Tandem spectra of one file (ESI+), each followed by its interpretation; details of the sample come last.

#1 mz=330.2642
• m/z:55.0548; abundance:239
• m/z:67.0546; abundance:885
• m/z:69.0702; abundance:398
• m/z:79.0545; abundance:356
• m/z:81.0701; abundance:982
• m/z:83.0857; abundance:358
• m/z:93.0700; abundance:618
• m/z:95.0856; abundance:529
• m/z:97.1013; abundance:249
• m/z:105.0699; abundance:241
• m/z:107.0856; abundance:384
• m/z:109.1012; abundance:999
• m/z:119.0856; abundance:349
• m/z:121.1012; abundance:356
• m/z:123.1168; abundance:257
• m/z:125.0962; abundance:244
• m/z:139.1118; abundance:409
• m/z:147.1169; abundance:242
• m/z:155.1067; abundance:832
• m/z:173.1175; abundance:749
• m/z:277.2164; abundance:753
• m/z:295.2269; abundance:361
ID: The ion is C18H36NO4+. Retention 11.2 min.
Fragment ions: 295.2269 C18H31O3+ (loss of H2O + NH3) | 277.2164 C18H29O2+ (loss of 2 H2O + NH3) | 173.1175 C9H17O3+ | 155.1067 C9H15O2+ | 147.1169 C11H15+ | 139.1118 C9H15O+ | 125.0962 C8H13O+ | 123.1168 C9H15+ | 121.1012 C9H13+ | 119.0856 C9H11+ | 109.1012 C8H13+ | 107.0856 C8H11+ | 105.0699 C8H9+ | 97.1013 C7H13+ | 95.0856 C7H11+ | 93.0700 C7H9+ | 83.0857 C6H11+ | 81.0701 C6H9+ | 79.0545 C6H7+ | 69.0702 C5H9+ | 67.0546 C5H7+ | 55.0548 C4H7+

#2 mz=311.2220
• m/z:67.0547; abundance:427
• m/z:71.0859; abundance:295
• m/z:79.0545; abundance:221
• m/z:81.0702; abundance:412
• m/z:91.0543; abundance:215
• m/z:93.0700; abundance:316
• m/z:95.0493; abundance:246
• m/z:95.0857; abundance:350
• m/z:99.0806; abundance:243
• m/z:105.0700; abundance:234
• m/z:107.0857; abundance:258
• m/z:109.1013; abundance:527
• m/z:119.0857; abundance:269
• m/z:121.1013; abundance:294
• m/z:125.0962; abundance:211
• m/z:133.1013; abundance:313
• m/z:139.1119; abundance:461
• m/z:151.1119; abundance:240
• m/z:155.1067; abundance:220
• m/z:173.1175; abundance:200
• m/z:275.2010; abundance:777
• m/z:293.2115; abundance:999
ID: The ion is C18H31O4+. Retention 11.0 min.
Fragment ions: 293.2115 C18H29O3+ (loss of H2O) | 275.2010 C18H27O2+ (loss of 2 H2O) | 173.1175 C9H17O3+ | 155.1067 C9H15O2+ | 151.1119 C10H15O+ | 139.1119 C9H15O+ | 133.1013 C10H13+ | 125.0962 C8H13O+ | 121.1013 C9H13+ | 119.0857 C9H11+ | 109.1013 C8H13+ | 107.0857 C8H11+ | 105.0700 C8H9+ | 99.0806 C6H11O+ | 95.0857 C7H11+ | 95.0493 C6H7O+ | 93.0700 C7H9+ | 91.0543 C7H7+ | 81.0702 C6H9+ | 79.0545 C6H7+ | 71.0859 C5H11+ | 67.0547 C5H7+

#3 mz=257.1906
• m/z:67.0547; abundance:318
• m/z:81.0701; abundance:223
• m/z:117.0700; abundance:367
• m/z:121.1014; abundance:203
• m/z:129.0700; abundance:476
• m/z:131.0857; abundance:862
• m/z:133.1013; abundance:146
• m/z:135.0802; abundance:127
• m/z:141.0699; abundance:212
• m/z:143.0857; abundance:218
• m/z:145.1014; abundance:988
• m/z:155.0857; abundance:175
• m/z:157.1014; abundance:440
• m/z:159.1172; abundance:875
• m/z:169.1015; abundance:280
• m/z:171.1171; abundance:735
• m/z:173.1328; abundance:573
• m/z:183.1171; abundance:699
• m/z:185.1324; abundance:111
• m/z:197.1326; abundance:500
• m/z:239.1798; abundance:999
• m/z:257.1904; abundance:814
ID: The ion is C18H25O+. Retention 11.1 min.
Fragment ions: 257.1904 C18H25O+ (precursor) | 239.1798 C18H23+ (loss of H2O) | 197.1326 C15H17+ (loss of C3H8O) | 185.1324 C14H17+ (loss of C4H8O) | 183.1171 C14H15+ (loss of C4H10O) | 173.1328 C13H17+ (loss of C5H8O) | 171.1171 C13H15+ (loss of C5H10O) | 169.1015 C13H13+ (loss of C5H12O) | 159.1172 C12H15+ (loss of C6H10O) | 157.1014 C12H13+ | 155.0857 C12H11+ | 145.1014 C11H13+ | 143.0857 C11H11+ | 141.0699 C11H9+ | 135.0802 C9H11O+ | 133.1013 C10H13+ | 131.0857 C10H11+ | 129.0700 C10H9+ | 121.1014 C9H13+ | 117.0700 C9H9+ | 81.0701 C6H9+ | 67.0547 C5H7+

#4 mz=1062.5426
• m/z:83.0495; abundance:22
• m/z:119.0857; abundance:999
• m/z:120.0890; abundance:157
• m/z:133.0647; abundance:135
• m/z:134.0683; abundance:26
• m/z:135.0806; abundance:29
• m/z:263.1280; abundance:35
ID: Not annotated. Retention 11.2 min.

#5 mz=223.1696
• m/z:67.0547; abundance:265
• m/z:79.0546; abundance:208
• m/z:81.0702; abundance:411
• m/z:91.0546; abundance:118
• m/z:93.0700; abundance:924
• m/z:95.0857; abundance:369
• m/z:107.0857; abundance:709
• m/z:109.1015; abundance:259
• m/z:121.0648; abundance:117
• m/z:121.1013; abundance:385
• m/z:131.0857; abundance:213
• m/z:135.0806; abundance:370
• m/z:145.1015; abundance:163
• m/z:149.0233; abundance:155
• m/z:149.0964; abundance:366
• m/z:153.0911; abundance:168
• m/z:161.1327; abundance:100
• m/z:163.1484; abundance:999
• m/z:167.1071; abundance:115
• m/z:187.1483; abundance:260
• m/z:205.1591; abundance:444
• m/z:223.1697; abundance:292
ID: The ion is C14H23O2+. Retention 11.0 min.
Fragment ions: 223.1697 C14H23O2+ (precursor) | 205.1591 C14H21O+ (loss of H2O) | 187.1483 C14H19+ (loss of 2 H2O) | 167.1071 C10H15O2+ (loss of C4H8) | 163.1484 C12H19+ (loss of C2H4O2) | 161.1327 C12H17+ (loss of C2H6O2) | 153.0911 C9H13O2+ (loss of C5H10) | 149.0964 C10H13O+ (loss of C4H10O) | 145.1015 C11H13+ (loss of C3H10O2) | 135.0806 C9H11O+ (loss of C5H12O) | 121.1013 C9H13+ | 121.0648 C8H9O+ | 109.1015 C8H13+ | 107.0857 C8H11+ | 95.0857 C7H11+ | 93.0700 C7H9+ | 91.0546 C7H7+ | 81.0702 C6H9+ | 79.0546 C6H7+ | 67.0547 C5H7+

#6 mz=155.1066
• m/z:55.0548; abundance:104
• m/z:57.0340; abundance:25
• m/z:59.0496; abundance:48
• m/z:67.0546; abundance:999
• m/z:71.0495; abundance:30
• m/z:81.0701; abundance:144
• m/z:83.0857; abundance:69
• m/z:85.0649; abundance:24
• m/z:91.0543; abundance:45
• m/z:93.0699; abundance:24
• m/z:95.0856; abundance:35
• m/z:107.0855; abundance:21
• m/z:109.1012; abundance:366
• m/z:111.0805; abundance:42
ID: The ion is C9H15O2+. Retention 11.2 min.
Fragment ions: 111.0805 C7H11O+ (loss of C2H4O) | 109.1012 C8H13+ (loss of CH2O2) | 91.0543 C7H7+ (loss of C2H8O2) | 83.0857 C6H11+ (loss of C3H4O2) | 81.0701 C6H9+ (loss of C3H6O2) | 67.0546 C5H7+ (loss of C4H8O2) | 59.0496 C3H7O+ (loss of C6H8O) | 55.0548 C4H7+

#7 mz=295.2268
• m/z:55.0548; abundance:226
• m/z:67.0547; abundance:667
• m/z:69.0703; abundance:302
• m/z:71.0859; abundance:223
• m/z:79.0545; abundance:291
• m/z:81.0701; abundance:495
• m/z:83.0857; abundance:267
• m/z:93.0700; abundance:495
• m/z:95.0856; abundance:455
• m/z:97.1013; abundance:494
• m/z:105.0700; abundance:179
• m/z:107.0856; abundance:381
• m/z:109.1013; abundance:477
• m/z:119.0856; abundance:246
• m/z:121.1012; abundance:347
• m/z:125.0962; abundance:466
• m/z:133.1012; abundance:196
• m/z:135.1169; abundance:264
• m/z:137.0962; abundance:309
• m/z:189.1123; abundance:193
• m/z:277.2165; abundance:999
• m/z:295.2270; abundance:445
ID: The ion is C18H31O3+. Class: Fatty Acyls. Retention 11.2 min.
Fragment ions: 295.2270 C18H31O3+ (precursor) | 277.2165 C18H29O2+ (loss of H2O) | 137.0962 C9H13O+ | 135.1169 C10H15+ | 133.1012 C10H13+ | 125.0962 C8H13O+ | 121.1012 C9H13+ | 119.0856 C9H11+ | 109.1013 C8H13+ | 107.0856 C8H11+ | 105.0700 C8H9+ | 97.1013 C7H13+ | 95.0856 C7H11+ | 93.0700 C7H9+ | 83.0857 C6H11+ | 81.0701 C6H9+ | 79.0545 C6H7+ | 71.0859 C5H11+ | 69.0703 C5H9+ | 67.0547 C5H7+ | 55.0548 C4H7+

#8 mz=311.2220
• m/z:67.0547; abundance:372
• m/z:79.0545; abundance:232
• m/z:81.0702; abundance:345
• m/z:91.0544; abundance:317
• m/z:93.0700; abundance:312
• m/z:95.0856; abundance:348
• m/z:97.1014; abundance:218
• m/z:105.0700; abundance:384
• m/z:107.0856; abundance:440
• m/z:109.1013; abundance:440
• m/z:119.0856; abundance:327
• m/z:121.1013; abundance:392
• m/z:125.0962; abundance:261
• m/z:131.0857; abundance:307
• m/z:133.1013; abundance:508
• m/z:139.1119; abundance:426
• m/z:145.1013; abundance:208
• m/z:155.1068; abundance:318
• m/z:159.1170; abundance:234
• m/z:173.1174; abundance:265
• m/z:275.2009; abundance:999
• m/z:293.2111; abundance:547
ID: The ion is C18H31O4+. Class: Fatty Acyls. Retention 11.1 min.
Fragment ions: 293.2111 C18H29O3+ (loss of H2O) | 275.2009 C18H27O2+ (loss of 2 H2O) | 173.1174 C9H17O3+ | 159.1170 C12H15+ | 155.1068 C9H15O2+ | 145.1013 C11H13+ | 139.1119 C9H15O+ | 133.1013 C10H13+ | 131.0857 C10H11+ | 125.0962 C8H13O+ | 121.1013 C9H13+ | 119.0856 C9H11+ | 109.1013 C8H13+ | 107.0856 C8H11+ | 105.0700 C8H9+ | 97.1014 C7H13+ | 95.0856 C7H11+ | 93.0700 C7H9+ | 91.0544 C7H7+ | 81.0702 C6H9+ | 79.0545 C6H7+ | 67.0547 C5H7+

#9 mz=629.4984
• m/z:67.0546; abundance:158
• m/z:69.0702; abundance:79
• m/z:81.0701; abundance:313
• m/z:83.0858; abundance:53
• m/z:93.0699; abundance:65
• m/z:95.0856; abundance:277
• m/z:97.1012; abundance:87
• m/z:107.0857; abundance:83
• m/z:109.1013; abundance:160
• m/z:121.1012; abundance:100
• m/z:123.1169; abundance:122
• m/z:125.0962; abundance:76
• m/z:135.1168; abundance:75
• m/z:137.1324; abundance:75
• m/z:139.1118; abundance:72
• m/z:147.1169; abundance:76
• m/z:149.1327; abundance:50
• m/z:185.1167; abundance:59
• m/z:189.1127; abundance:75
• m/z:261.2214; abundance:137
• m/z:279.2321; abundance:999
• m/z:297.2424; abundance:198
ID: The ion is C36H69O8+. Retention 11.3 min.
Fragment ions: 297.2424 C18H33O3+ | 279.2321 C18H31O2+ | 261.2214 C18H29O+ | 189.1127 C9H17O4+ | 185.1167 C10H17O3+ | 149.1327 C11H17+ | 147.1169 C11H15+ | 139.1118 C9H15O+ | 137.1324 C10H17+ | 135.1168 C10H15+ | 125.0962 C8H13O+ | 123.1169 C9H15+ | 121.1012 C9H13+ | 109.1013 C8H13+ | 107.0857 C8H11+ | 97.1012 C7H13+ | 95.0856 C7H11+ | 93.0699 C7H9+ | 83.0858 C6H11+ | 81.0701 C6H9+ | 69.0702 C5H9+ | 67.0546 C5H7+

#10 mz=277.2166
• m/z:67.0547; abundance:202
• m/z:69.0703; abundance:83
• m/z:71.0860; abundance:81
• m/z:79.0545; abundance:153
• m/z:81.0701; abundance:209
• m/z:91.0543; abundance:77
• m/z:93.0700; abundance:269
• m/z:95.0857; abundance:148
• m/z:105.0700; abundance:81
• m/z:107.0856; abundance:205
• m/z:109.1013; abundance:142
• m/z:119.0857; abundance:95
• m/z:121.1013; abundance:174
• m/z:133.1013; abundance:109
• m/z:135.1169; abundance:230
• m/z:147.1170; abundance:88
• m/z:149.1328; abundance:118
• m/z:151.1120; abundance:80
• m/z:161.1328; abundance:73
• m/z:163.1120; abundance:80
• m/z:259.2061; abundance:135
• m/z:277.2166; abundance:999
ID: The ion is C18H29O2+. Retention 11.0 min.
Fragment ions: 277.2166 C18H29O2+ (precursor) | 259.2061 C18H27O+ (loss of H2O) | 163.1120 C11H15O+ | 161.1328 C12H17+ | 151.1120 C10H15O+ | 149.1328 C11H17+ | 147.1170 C11H15+ | 135.1169 C10H15+ | 133.1013 C10H13+ | 121.1013 C9H13+ | 119.0857 C9H11+ | 109.1013 C8H13+ | 107.0856 C8H11+ | 105.0700 C8H9+ | 95.0857 C7H11+ | 93.0700 C7H9+ | 91.0543 C7H7+ | 81.0701 C6H9+ | 79.0545 C6H7+ | 71.0860 C5H11+ | 69.0703 C5H9+ | 67.0547 C5H7+

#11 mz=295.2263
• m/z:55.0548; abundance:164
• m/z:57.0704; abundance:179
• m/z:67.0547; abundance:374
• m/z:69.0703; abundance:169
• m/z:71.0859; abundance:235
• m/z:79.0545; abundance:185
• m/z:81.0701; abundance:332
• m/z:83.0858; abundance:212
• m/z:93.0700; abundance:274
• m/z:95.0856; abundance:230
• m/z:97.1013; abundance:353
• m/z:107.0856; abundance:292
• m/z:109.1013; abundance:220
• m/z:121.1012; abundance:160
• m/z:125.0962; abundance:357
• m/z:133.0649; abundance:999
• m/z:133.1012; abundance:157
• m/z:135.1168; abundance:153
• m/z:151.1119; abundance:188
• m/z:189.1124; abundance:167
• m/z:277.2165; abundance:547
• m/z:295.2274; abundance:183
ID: The ion is C18H31O3+. Retention 11.2 min.
Fragment ions: 295.2274 C18H31O3+ (precursor) | 277.2165 C18H29O2+ (loss of H2O) | 151.1119 C10H15O+ | 135.1168 C10H15+ | 133.1012 C10H13+ | 133.0649 C9H9O+ | 125.0962 C8H13O+ | 121.1012 C9H13+ | 109.1013 C8H13+ | 107.0856 C8H11+ | 97.1013 C7H13+ | 95.0856 C7H11+ | 93.0700 C7H9+ | 83.0858 C6H11+ | 81.0701 C6H9+ | 79.0545 C6H7+ | 71.0859 C5H11+ | 69.0703 C5H9+ | 67.0547 C5H7+ | 57.0704 C4H9+ | 55.0548 C4H7+

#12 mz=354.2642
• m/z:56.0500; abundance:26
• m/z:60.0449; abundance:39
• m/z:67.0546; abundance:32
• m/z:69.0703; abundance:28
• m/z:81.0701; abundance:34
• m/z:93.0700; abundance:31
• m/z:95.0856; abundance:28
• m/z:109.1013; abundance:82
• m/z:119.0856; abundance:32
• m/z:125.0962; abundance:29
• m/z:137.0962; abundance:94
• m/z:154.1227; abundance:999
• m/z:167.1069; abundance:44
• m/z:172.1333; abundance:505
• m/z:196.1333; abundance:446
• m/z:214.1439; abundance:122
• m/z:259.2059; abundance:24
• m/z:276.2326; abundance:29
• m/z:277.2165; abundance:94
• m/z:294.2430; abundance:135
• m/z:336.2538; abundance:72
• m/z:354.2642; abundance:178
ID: The ion is C20H36NO4+. Retention 11.2 min.
Fragment ions: 354.2642 C20H36NO4+ (precursor) | 336.2538 C20H34NO3+ (loss of H2O) | 294.2430 C18H32NO2+ (loss of C2H4O2) | 277.2165 C18H29O2+ (loss of C2H7NO2) | 214.1439 C11H20NO3+ | 196.1333 C11H18NO2+ | 172.1333 C9H18NO2+ | 167.1069 C10H15O2+ | 154.1227 C9H16NO+ | 137.0962 C9H13O+ | 109.1013 C8H13+

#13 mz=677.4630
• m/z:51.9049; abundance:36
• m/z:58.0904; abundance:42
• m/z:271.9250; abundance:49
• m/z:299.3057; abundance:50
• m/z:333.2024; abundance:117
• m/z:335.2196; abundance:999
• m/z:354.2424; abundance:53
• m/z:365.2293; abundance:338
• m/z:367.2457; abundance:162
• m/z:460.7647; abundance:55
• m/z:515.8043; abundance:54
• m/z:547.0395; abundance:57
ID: No annotation. Retention 11.0 min.

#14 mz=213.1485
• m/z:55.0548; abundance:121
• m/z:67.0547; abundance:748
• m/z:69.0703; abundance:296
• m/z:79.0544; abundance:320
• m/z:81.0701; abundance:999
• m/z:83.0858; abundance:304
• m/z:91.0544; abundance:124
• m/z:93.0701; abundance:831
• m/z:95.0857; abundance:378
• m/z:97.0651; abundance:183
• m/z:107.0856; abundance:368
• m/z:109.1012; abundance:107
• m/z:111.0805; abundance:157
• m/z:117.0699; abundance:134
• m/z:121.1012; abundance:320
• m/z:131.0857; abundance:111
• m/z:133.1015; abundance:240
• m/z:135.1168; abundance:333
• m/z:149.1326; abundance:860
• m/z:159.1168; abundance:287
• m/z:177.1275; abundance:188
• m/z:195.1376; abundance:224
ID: The ion is C12H21O3+. Retention 11.3 min.
Candidates for C12H22O4 [M+H-H2O]+, with the chance of each: Dodecanedioic acid, O=C(O)CCCCCCCCCCC(=O)O: 13% | something else: 87%
Fragment ions: 195.1376 C12H19O2+ (loss of H2O) | 177.1275 C12H17O+ (loss of 2 H2O) | 159.1168 C12H15+ (loss of 3 H2O) | 149.1326 C11H17+ (loss of CH2O2 + H2O) | 135.1168 C10H15+ (loss of C2H6O3) | 133.1015 C10H13+ (loss of C2H8O3) | 131.0857 C10H11+ (loss of C2H10O3) | 121.1012 C9H13+ (loss of C3H8O3) | 117.0699 C9H9+ (loss of C3H12O3) | 111.0805 C7H11O+ | 109.1012 C8H13+ | 107.0856 C8H11+ | 97.0651 C6H9O+ | 95.0857 C7H11+ | 93.0701 C7H9+ | 91.0544 C7H7+ | 83.0858 C6H11+ | 81.0701 C6H9+ | 79.0544 C6H7+ | 69.0703 C5H9+ | 67.0547 C5H7+ | 55.0548 C4H7+

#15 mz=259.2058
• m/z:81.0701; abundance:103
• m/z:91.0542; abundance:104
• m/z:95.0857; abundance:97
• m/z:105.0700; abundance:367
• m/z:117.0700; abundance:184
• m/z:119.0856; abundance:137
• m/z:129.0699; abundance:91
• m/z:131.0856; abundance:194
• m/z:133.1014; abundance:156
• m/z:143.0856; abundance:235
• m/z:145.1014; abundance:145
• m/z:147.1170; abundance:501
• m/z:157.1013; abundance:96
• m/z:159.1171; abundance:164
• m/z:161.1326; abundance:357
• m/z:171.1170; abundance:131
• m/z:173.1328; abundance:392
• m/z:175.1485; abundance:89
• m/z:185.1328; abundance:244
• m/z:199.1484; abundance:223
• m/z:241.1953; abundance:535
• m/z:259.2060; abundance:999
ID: The ion is C18H27O+. Class: Fatty Acyls. Retention 11.2 min.
Fragment ions: 259.2060 C18H27O+ (precursor) | 241.1953 C18H25+ (loss of H2O) | 199.1484 C15H19+ (loss of C3H8O) | 185.1328 C14H17+ (loss of C4H10O) | 175.1485 C13H19+ (loss of C5H8O) | 173.1328 C13H17+ (loss of C5H10O) | 171.1170 C13H15+ (loss of C5H12O) | 161.1326 C12H17+ (loss of C6H10O) | 159.1171 C12H15+ | 157.1013 C12H13+ | 147.1170 C11H15+ | 145.1014 C11H13+ | 143.0856 C11H11+ | 133.1014 C10H13+ | 131.0856 C10H11+ | 129.0699 C10H9+ | 119.0856 C9H11+ | 117.0700 C9H9+ | 105.0700 C8H9+ | 95.0857 C7H11+ | 91.0542 C7H7+ | 81.0701 C6H9+

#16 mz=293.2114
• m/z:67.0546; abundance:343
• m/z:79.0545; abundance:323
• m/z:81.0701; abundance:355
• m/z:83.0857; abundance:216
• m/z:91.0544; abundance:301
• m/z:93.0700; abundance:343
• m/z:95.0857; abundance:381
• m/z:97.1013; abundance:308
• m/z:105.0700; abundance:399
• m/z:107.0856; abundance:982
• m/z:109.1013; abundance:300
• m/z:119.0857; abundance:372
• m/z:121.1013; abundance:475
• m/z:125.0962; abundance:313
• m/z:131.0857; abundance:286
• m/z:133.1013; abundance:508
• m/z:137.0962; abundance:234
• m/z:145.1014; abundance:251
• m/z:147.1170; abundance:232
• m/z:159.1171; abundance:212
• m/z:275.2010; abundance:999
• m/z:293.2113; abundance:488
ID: The ion is C18H29O3+. Class: Fatty Acyls. Retention 11.1 min.
Fragment ions: 293.2113 C18H29O3+ (precursor) | 275.2010 C18H27O2+ (loss of H2O) | 159.1171 C12H15+ | 147.1170 C11H15+ | 145.1014 C11H13+ | 137.0962 C9H13O+ | 133.1013 C10H13+ | 131.0857 C10H11+ | 125.0962 C8H13O+ | 121.1013 C9H13+ | 119.0857 C9H11+ | 109.1013 C8H13+ | 107.0856 C8H11+ | 105.0700 C8H9+ | 97.1013 C7H13+ | 95.0857 C7H11+ | 93.0700 C7H9+ | 91.0544 C7H7+ | 83.0857 C6H11+ | 81.0701 C6H9+ | 79.0545 C6H7+ | 67.0546 C5H7+

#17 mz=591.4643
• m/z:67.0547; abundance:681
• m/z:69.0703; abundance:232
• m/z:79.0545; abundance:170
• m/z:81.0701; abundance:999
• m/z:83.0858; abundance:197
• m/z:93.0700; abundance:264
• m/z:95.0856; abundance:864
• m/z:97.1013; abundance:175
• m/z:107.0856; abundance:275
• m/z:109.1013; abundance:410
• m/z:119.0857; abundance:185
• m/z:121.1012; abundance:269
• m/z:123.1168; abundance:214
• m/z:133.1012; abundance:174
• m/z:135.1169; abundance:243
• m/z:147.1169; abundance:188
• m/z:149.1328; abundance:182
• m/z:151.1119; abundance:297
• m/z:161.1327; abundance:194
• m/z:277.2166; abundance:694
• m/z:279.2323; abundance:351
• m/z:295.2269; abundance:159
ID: The ion is C36H63O6+. Retention 11.3 min.
Fragment ions: 295.2269 C18H31O3+ | 279.2323 C18H31O2+ | 277.2166 C18H29O2+ | 161.1327 C12H17+ | 151.1119 C10H15O+ | 149.1328 C11H17+ | 147.1169 C11H15+ | 135.1169 C10H15+ | 133.1012 C10H13+ | 123.1168 C9H15+ | 121.1012 C9H13+ | 119.0857 C9H11+ | 109.1013 C8H13+ | 107.0856 C8H11+ | 97.1013 C7H13+ | 95.0856 C7H11+ | 93.0700 C7H9+ | 83.0858 C6H11+ | 81.0701 C6H9+ | 79.0545 C6H7+ | 69.0703 C5H9+ | 67.0547 C5H7+

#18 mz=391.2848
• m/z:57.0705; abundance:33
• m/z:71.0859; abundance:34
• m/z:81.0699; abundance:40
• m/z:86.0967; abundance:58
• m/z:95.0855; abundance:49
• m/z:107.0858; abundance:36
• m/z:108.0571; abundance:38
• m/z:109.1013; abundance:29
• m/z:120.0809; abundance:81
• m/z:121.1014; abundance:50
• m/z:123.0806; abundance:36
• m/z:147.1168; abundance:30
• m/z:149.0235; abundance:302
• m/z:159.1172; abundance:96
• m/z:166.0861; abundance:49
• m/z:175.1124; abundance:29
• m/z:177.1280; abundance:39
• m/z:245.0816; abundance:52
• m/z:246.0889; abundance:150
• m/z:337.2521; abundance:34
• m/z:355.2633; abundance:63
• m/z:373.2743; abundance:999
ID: Best ion formula, uncertain: C24H39O4+. Retention 11.1 min.
Fragment ions: 373.2743 C24H37O3+ (loss of H2O) | 355.2633 C24H35O2+ (loss of 2 H2O) | 159.1172 C12H15+ | 149.0235 C8H5O3+ | 121.1014 C9H13+ | 95.0855 C7H11+

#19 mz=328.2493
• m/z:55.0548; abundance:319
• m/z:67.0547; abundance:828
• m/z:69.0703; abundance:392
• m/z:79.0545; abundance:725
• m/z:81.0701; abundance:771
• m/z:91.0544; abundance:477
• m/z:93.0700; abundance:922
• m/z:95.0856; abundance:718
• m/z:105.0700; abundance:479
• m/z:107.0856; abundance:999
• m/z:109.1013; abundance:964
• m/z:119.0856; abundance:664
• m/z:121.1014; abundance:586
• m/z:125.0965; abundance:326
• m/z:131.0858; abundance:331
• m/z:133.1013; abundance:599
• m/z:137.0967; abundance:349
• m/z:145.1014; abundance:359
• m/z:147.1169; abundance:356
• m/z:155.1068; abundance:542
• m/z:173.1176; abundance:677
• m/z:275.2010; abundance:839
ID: Ion C18H34NO4+, likely [M+NH4]+ of C18H30O4; structure open. Retention 11.0 min.
Fragment ions: 275.2010 C18H27O2+ (loss of 2 H2O + NH3) | 173.1176 C9H17O3+ | 155.1068 C9H15O2+ | 147.1169 C11H15+ | 145.1014 C11H13+ | 137.0967 C9H13O+ | 133.1013 C10H13+ | 131.0858 C10H11+ | 125.0965 C8H13O+ | 121.1014 C9H13+ | 119.0856 C9H11+ | 109.1013 C8H13+ | 107.0856 C8H11+ | 105.0700 C8H9+ | 95.0856 C7H11+ | 93.0700 C7H9+ | 91.0544 C7H7+ | 81.0701 C6H9+ | 79.0545 C6H7+ | 69.0703 C5H9+ | 67.0547 C5H7+ | 55.0548 C4H7+

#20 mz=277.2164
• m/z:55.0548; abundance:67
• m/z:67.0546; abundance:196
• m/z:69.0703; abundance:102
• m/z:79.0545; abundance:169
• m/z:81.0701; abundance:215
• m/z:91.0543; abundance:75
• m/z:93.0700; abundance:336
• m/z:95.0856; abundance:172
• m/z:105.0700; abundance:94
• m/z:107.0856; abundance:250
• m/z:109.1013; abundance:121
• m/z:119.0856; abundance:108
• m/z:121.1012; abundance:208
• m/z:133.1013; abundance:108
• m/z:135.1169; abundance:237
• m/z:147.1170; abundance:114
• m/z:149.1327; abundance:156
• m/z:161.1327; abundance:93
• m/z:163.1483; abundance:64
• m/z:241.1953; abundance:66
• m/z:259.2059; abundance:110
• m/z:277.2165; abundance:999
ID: The ion is C18H29O2+. Retention 11.2 min.
Fragment ions: 277.2165 C18H29O2+ (precursor) | 259.2059 C18H27O+ (loss of H2O) | 241.1953 C18H25+ (loss of 2 H2O) | 163.1483 C12H19+ | 161.1327 C12H17+ | 149.1327 C11H17+ | 147.1170 C11H15+ | 135.1169 C10H15+ | 133.1013 C10H13+ | 121.1012 C9H13+ | 119.0856 C9H11+ | 109.1013 C8H13+ | 107.0856 C8H11+ | 105.0700 C8H9+ | 95.0856 C7H11+ | 93.0700 C7H9+ | 91.0543 C7H7+ | 81.0701 C6H9+ | 79.0545 C6H7+ | 69.0703 C5H9+ | 67.0546 C5H7+ | 55.0548 C4H7+

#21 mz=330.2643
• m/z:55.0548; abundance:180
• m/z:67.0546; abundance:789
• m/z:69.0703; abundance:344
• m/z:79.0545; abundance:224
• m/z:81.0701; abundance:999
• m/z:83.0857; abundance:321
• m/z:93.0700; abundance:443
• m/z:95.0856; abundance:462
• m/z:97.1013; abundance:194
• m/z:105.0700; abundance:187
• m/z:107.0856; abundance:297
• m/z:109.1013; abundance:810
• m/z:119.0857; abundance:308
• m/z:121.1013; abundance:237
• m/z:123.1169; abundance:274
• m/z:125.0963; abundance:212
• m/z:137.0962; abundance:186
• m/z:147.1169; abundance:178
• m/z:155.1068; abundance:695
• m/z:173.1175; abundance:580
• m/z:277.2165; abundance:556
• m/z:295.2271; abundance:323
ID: The ion is C18H36NO4+. Retention 11.1 min.
Fragment ions: 295.2271 C18H31O3+ (loss of H2O + NH3) | 277.2165 C18H29O2+ (loss of 2 H2O + NH3) | 173.1175 C9H17O3+ | 155.1068 C9H15O2+ | 147.1169 C11H15+ | 137.0962 C9H13O+ | 125.0963 C8H13O+ | 123.1169 C9H15+ | 121.1013 C9H13+ | 119.0857 C9H11+ | 109.1013 C8H13+ | 107.0856 C8H11+ | 105.0700 C8H9+ | 97.1013 C7H13+ | 95.0856 C7H11+ | 93.0700 C7H9+ | 83.0857 C6H11+ | 81.0701 C6H9+ | 79.0545 C6H7+ | 69.0703 C5H9+ | 67.0546 C5H7+ | 55.0548 C4H7+

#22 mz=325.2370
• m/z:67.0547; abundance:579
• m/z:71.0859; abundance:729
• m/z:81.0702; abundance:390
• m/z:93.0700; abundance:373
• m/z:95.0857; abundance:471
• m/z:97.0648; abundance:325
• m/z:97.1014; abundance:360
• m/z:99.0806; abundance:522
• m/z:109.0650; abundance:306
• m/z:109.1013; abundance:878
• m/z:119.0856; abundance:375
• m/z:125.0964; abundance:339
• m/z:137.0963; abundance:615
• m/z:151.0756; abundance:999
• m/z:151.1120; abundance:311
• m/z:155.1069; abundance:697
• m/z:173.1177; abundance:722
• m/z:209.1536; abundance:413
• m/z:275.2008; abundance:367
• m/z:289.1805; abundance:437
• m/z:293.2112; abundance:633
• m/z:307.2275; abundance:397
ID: The ion is C19H33O4+. Retention 11.0 min.
Fragment ions: 307.2275 C19H31O3+ (loss of H2O) | 293.2112 C18H29O3+ (loss of CH4O) | 275.2008 C18H27O2+ (loss of CH6O2) | 209.1536 C13H21O2+ | 173.1177 C9H17O3+ | 155.1069 C9H15O2+ | 151.1120 C10H15O+ | 151.0756 C9H11O2+ | 137.0963 C9H13O+ | 125.0964 C8H13O+ | 119.0856 C9H11+ | 109.1013 C8H13+ | 109.0650 C7H9O+ | 99.0806 C6H11O+ | 97.1014 C7H13+ | 97.0648 C6H9O+ | 95.0857 C7H11+ | 93.0700 C7H9+ | 81.0702 C6H9+ | 71.0859 C5H11+ | 67.0547 C5H7+

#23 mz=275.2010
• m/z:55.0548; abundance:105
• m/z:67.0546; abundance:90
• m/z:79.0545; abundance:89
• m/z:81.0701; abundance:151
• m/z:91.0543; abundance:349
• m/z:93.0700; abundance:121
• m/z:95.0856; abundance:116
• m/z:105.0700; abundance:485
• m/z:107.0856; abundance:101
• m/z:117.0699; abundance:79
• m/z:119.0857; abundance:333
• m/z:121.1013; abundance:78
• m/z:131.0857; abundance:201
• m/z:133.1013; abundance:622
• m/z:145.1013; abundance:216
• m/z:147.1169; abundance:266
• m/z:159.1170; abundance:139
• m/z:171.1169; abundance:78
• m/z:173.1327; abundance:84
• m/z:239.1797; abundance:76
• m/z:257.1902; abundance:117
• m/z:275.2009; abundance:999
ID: The ion is C18H27O2+. Class: Fatty Acyls. May be an in-source fragment. Retention 11.1 min.
Fragment ions: 275.2009 C18H27O2+ (precursor) | 257.1902 C18H25O+ (loss of H2O) | 239.1797 C18H23+ (loss of 2 H2O) | 173.1327 C13H17+ | 171.1169 C13H15+ | 159.1170 C12H15+ | 147.1169 C11H15+ | 145.1013 C11H13+ | 133.1013 C10H13+ | 131.0857 C10H11+ | 121.1013 C9H13+ | 119.0857 C9H11+ | 117.0699 C9H9+ | 107.0856 C8H11+ | 105.0700 C8H9+ | 95.0856 C7H11+ | 93.0700 C7H9+ | 91.0543 C7H7+ | 81.0701 C6H9+ | 79.0545 C6H7+ | 67.0546 C5H7+ | 55.0548 C4H7+

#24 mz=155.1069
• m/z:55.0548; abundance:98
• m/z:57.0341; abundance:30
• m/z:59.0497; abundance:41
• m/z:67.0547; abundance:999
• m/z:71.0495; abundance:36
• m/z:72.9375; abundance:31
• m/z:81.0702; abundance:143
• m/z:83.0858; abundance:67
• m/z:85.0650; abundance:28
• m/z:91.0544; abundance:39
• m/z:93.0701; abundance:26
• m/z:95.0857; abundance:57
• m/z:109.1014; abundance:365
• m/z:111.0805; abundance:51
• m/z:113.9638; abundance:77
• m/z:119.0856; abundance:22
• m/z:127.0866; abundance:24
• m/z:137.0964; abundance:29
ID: The ion is C9H15O2+. Retention 11.1 min.
Fragment ions: 111.0805 C7H11O+ (loss of C2H4O) | 109.1014 C8H13+ (loss of CH2O2) | 95.0857 C7H11+ (loss of C2H4O2) | 83.0858 C6H11+ (loss of C3H4O2) | 81.0702 C6H9+ (loss of C3H6O2) | 67.0547 C5H7+ (loss of C4H8O2) | 59.0497 C3H7O+ (loss of C6H8O) | 55.0548 C4H7+

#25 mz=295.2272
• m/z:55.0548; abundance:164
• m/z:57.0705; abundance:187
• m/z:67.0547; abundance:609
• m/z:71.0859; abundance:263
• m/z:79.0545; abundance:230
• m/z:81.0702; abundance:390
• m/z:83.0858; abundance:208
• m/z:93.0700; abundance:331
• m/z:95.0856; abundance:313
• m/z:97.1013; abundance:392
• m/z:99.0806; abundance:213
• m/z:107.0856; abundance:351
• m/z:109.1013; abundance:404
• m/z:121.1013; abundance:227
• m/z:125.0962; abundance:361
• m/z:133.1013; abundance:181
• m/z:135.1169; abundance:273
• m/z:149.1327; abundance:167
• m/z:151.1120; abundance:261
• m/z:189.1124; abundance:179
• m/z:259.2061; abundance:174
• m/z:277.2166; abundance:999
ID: The ion is C18H31O3+. Retention 11.0 min.
Fragment ions: 277.2166 C18H29O2+ (loss of H2O) | 259.2061 C18H27O+ (loss of 2 H2O) | 151.1120 C10H15O+ | 149.1327 C11H17+ | 135.1169 C10H15+ | 133.1013 C10H13+ | 125.0962 C8H13O+ | 121.1013 C9H13+ | 109.1013 C8H13+ | 107.0856 C8H11+ | 99.0806 C6H11O+ | 97.1013 C7H13+ | 95.0856 C7H11+ | 93.0700 C7H9+ | 83.0858 C6H11+ | 81.0702 C6H9+ | 79.0545 C6H7+ | 71.0859 C5H11+ | 67.0547 C5H7+ | 57.0705 C4H9+ | 55.0548 C4H7+

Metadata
Organism or sample type: Bacteroides thetaiotaomicron
MS platform: Q Exactive
Preparation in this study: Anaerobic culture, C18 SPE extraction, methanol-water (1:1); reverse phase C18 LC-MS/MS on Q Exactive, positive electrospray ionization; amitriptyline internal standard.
Medium: PSB
Extract: C18 SPE, methanol-water (1:1)
Strain: VPI-5482
Method: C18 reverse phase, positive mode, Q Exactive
Treatment: Tomato extract
Time: 72 h
Study: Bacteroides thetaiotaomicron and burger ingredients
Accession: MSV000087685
